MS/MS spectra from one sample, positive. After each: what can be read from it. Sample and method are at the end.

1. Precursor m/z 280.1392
262.1286:999 [C11H20NO6+ (loss of H2O)],216.1231:536 [C10H18NO4+ (loss of CH2O2 + H2O)],244.1181:451 [C11H18NO5+ (loss of 2 H2O)],150.0776:372,118.0864:258 [C5H12NO2+],72.0810:243 [C4H10N+],234.9815:227,263.1319:158,162.0503:131,234.1336:128 [C10H20NO5+ (loss of CH2O2)],130.0867:122 [C6H12NO2+],198.1128:117 [C10H16NO3+ (loss of CH6O4)],84.0809:73 [C5H10N+],97.0284:72 [C5H5O2+],102.0915:64 [C5H12NO+],143.0579:61,245.1222:61,127.0392:59 [C6H7O3+],82.9451:58,164.0296:52,217.1264:48,174.9691:48
Call: Likely formula C11H21NO7 ([M+H]+, ion C11H22NO7+). Class: Carboxylic acids and derivatives. RT = 0.3 min.
Chance of each structure for C11H21NO7 [M+H]+: N-(1-Deoxy-1-fructosyl)valine, CC(C)C(NCC1(O)OC(CO)C(O)C1O)C(=O)O 12% | N-(1-deoxy-fructopyranos-1-yl)-valine betaine, CC(C)C(NCC1(O)OCC(O)C(O)C1O)C(=O)O 10% | CC(C)C(NCC(=O)C(O)C(O)C(O)CO)C(=O)O 7% | not listed 71%

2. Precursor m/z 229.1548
229.1547:999 [C11H21N2O3+ precursor],142.0866:129 [C7H12NO2+ (loss of C4H9NO)],124.0759:79 [C7H10NO+],70.0654:67 [C4H8N+],60.0812:32 [C3H10N+],82.9450:28,80.9480:27,58.0656:22 [C3H8N+],114.0663:19,167.0820:16 [C8H11N2O2+ (loss of C3H10O)],90.9767:15,170.0818:13 [C8H12NO3+ (loss of C3H9N)],203.0345:12,193.8862:11,157.8400:10,70.0638:10,116.0571:10,114.0554:9 [C5H8NO2+],78.0254:9,56.9296:8,52.9642:8
Call: Composition C11H21N2O3+; not identified further. RT = 0.4 min.
Chance of each structure: C[N+](C)(C)CCC(=O)N1CCCC1C(=O)O as [M]+ (in silico) 17% | Tmap, CC(C(=O)N1CCCC1C(=O)[O-])[N+](C)(C)C as [M]+ 6% | not listed 77%

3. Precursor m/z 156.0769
110.0715:999 [C5H8N3+ histidine immonium],156.0769:210 [C6H10N3O2+ precursor],125.0028:169,106.9921:138,111.0748:60,95.0604:57 [C5H7N2+ (loss of CH3NO2)],97.0077:53
Call: C6H9N3O2, seen as [M+H]+; assigned to histidine, NC(Cc1c[nH]cn1)C(=O)O. Class: Carboxylic acids and derivatives. RT = 0.4 min.
Chance of each structure for C6H9N3O2 [M+H]+: histidine, NC(Cc1c[nH]cn1)C(=O)O 94% | not listed 6%

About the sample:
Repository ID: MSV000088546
